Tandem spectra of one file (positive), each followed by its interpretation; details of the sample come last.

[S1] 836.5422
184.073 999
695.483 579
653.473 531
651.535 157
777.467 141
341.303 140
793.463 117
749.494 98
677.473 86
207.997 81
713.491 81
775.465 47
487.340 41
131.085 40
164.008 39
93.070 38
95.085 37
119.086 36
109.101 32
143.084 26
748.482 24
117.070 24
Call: Fragments: 777.467 C43H70O10P+, 695.483 C36H72O10P+, 651.535 C43H71O4+, 184.073 C5H15NO4P+. [M+H]+ of PS 40:6, C46H78NO10P. Confidence 0.92. RT 1903 s.

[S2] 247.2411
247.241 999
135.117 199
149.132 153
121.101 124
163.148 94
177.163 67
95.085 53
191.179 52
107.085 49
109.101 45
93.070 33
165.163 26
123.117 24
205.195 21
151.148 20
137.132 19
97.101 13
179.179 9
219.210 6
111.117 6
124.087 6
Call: Assigned ions: 149.132 C11H17+, 135.117 C10H15+, 121.101 C9H13+. Composition C18H31+; not identified further. Confidence 1.00. RT 1906 s.

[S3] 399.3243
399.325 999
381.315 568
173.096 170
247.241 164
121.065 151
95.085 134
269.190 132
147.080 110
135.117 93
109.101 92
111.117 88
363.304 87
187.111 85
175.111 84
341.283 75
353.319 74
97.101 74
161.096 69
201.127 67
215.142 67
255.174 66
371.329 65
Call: Fragments: 381.315 C27H41O+, 247.241 C18H31+, 173.096 C12H13O+, 121.065 C8H9O+. Ion formula probably C27H43O2+. Class: Steroids and steroid derivatives. Confidence 0.78. RT 2047 s.

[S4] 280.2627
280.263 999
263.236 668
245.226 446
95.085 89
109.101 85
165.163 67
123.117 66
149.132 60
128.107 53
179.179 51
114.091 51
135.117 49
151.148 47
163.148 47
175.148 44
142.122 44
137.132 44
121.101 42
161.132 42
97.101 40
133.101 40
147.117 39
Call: Composition C18H34NO+; not identified further. Class: Fatty Acyls. Confidence 1.00. RT 2040 s.

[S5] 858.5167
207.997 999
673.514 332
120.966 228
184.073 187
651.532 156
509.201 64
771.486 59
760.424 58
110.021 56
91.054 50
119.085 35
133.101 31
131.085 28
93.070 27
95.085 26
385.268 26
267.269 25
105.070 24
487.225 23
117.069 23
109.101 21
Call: C46H78NNaO10P+; most likely C46H78NO10P as [M+Na]+. No structure assigned. Class: Glycerophospholipids. Confidence 0.96. RT 2314 s.

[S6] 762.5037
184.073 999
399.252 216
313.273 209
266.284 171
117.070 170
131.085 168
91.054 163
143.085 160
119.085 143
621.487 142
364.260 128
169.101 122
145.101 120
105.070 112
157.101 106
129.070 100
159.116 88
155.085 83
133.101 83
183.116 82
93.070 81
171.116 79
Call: Peaks explained: 399.252 C25H35O4+, 313.273 C19H37O3+, 184.073 C5H15NO4P+. Composition C43H73NO8P+; not identified further. Class: Glycerophospholipids. Confidence 0.99. RT 2339 s.

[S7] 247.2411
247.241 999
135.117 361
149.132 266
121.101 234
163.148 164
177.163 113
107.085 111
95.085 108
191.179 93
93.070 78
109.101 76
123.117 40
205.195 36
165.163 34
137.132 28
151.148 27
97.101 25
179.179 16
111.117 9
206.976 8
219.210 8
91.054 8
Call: Composition C18H31+; not identified further. Possibly formed in the source. Confidence 1.00. RT 2028 s.

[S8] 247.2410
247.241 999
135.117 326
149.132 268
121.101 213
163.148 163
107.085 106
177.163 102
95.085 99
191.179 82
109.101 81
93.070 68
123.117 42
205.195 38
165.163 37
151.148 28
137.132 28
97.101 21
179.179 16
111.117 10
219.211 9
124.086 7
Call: Fragments: 177.163 C13H21+, 163.148 C12H19+, 149.132 C11H17+, 135.117 C10H15+, 121.101 C9H13+, 107.085 C8H11+. Composition C18H31+; not identified further. Confidence 1.00. RT 2250 s.

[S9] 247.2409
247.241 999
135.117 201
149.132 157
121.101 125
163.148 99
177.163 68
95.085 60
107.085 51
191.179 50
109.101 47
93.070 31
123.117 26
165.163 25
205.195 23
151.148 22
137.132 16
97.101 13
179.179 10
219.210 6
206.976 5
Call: Assigned ions: 149.132 C11H17+, 135.117 C10H15+, 121.101 C9H13+. Composition C18H31+; not identified further. Confidence 1.00. RT 2097 s.

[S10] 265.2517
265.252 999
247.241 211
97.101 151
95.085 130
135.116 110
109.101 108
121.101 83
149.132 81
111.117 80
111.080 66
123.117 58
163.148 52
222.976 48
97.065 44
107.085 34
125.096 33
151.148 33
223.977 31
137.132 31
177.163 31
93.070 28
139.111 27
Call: Composition C18H33O+; not identified further. Class: Fatty Acyls. Confidence 1.00. RT 2289 s.

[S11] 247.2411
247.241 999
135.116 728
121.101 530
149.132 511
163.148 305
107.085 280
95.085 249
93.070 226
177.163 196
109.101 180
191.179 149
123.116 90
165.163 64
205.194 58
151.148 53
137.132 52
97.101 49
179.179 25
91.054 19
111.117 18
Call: Fragment formulas: 135.116 C10H15+, 121.101 C9H13+. Composition C18H31+; not identified further. Confidence 1.00. RT 2315 s.

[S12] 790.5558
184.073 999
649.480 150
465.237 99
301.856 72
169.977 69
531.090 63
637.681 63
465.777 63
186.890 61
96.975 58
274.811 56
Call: Composition C42H81NO10P+; not identified further. Class: Glycerophospholipids. Confidence 0.95. RT 2163 s.

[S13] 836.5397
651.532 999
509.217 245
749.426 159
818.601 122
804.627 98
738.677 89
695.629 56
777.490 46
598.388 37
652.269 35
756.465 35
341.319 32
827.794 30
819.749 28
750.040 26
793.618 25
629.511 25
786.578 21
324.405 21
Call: PS 40:6, C46H78NO10P, [M+H]+; phosphatidylserine by its class-specific fragments. RT 2284 s.

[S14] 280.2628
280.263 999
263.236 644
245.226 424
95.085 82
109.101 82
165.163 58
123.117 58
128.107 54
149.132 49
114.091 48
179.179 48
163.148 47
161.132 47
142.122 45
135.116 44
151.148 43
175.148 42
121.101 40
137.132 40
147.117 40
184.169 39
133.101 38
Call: Composition C18H34NO+; not identified further. Class: Fatty Acyls. Confidence 1.00. RT 2106 s.

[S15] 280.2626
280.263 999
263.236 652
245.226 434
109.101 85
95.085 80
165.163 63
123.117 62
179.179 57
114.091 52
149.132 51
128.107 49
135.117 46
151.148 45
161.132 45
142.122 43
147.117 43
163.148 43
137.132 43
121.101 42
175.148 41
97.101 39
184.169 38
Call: Fragment formulas: 263.236 C18H31O+, 245.226 C18H29+. Composition C18H34NO+; not identified further. Class: Fatty Acyls. Confidence 1.00. RT 2335 s.

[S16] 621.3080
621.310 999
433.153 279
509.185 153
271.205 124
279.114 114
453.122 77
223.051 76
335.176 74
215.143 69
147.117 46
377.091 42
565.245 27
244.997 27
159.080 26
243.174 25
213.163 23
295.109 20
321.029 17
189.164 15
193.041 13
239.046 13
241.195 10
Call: Assigned ions: 509.185 C25H35O7P2+, 433.153 C19H31O7P2+, 279.114 C15H20O3P+, 271.205 C19H27O+. C33H51O7P2+; most likely C33H50O7P2 as [M+H]+. No structure assigned. Class: Benzene and substituted derivatives. Confidence 0.96. RT 2248 s.
Ranked candidates for C33H50O7P2 [M+H]+: CC(C)(C)c1ccc(OP2OCC3(CO2)COP(=O)(Oc2ccc(C(C)(C)C)cc2C(C)(C)C)OC3)c(C(C)(C)C)c1 0.30; CC(C)(C)c1ccc(OP2(=O)OCC3(CO2)COP(=O)(c2ccc(C(C)(C)C)cc2C(C)(C)C)OC3)c(C(C)(C)C)c1 (in silico) 0.04; not listed 0.66

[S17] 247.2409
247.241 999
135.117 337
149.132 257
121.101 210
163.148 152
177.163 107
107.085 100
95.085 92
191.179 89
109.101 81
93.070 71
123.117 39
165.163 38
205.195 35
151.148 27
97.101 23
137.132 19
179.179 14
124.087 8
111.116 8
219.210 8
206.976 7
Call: Composition C18H31+; not identified further. Confidence 1.00. RT 2192 s.

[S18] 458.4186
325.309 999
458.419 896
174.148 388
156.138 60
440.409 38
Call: Main product ions: 325.309 C21H41O2+, 174.148 C9H20NO2+, 156.138 C9H18NO+. C27H56NO4+; most likely C27H55NO4 as [M+H]+. No structure assigned. Class: Fatty Acyls. Confidence 0.94. RT 2370 s.
Ranked candidates for C27H55NO4 [M+H]+: CCCCCCCCCCCCCCCCCC(=O)OC(C)CN(CC(C)O)CC(C)O (in silico) 0.10; not listed 0.90

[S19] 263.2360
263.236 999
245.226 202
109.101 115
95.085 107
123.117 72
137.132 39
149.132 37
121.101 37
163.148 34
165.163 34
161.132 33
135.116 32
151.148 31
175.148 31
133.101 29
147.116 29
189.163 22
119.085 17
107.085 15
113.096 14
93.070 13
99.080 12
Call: Composition C18H31O+; not identified further. Class: Fatty Acyls. Confidence 1.00. RT 1865 s.

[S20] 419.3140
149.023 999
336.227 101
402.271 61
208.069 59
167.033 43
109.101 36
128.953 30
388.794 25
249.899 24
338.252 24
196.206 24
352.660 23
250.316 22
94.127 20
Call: Assigned ions: 167.033 C8H7O4+, 149.023 C8H5O3+. C26H43O4+; most likely C26H42O4 as [M+H]+. No structure assigned. Class: Benzene and substituted derivatives. Confidence 0.97. RT 2166 s.
Ranked candidates for C26H42O4 [M+H]+: Diisononyl phthalate, CC(C)CCCCCCOC(=O)c1ccccc1C(=O)OCCCCCCC(C)C 0.30; Octyl decyl phthalate, CCCCCCCCCCOC(=O)c1ccccc1C(=O)OCCCCCCCC 0.07; 2-(16-methylheptadecoxycarbonyl)benzoic acid, CC(C)CCCCCCCCCCCCCCCOC(=O)c1ccccc1C(=O)O 0.06; 2-octadecoxycarbonylbenzoic acid, CCCCCCCCCCCCCCCCCCOC(=O)c1ccccc1C(=O)O 0.05; Di(2-nonyl) phthalate, CCCCCCCC(C)OC(=O)c1ccccc1C(=O)OC(C)CCCCCCC 0.04; not listed 0.48

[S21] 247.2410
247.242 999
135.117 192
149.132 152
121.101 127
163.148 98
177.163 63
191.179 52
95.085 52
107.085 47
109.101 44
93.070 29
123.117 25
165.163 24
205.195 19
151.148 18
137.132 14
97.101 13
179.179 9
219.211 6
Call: Composition C18H31+; not identified further. Confidence 1.00. RT 1834 s.

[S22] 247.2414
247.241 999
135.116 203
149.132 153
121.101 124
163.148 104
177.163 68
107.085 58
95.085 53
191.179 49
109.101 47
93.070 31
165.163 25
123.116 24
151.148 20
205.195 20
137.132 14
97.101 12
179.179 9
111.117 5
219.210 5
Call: Composition C18H31+; not identified further. Confidence 1.00. RT 1968 s.

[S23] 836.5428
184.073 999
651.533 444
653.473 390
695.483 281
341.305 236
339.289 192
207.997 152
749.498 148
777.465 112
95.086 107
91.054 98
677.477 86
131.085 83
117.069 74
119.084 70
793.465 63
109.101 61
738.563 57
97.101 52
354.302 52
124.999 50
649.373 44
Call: PS 40:6, C46H78NO10P, [M+H]+; phosphatidylserine by its class-specific fragments. RT 1965 s.

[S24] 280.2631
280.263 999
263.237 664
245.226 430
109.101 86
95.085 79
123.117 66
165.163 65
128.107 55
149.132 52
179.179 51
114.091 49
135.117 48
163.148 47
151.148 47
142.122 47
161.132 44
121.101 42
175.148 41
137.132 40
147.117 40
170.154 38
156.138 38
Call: Composition C18H34NO+; not identified further. Class: Fatty Acyls. Confidence 1.00. RT 1964 s.

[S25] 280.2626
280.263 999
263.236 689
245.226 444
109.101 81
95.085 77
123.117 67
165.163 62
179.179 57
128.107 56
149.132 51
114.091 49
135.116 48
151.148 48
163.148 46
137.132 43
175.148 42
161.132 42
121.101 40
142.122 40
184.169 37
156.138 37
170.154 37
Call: Composition C18H34NO+; not identified further. Class: Fatty Acyls. Confidence 1.00. RT 2209 s.

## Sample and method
Species: Mus musculus
Acquired on: LTQ Orbitrap Velos
Sample: time: 2 days; method: LC-MS/MS lipidomics, positive mode, C18 150 mm; extract: MPLEx chloroform/methanol, lipid phase; treatment: wild-type West Nile virus; strain: C57BL/6J; material: brain cortex
Project: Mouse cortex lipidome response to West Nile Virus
Keywords: omics, lipidomics, WNV
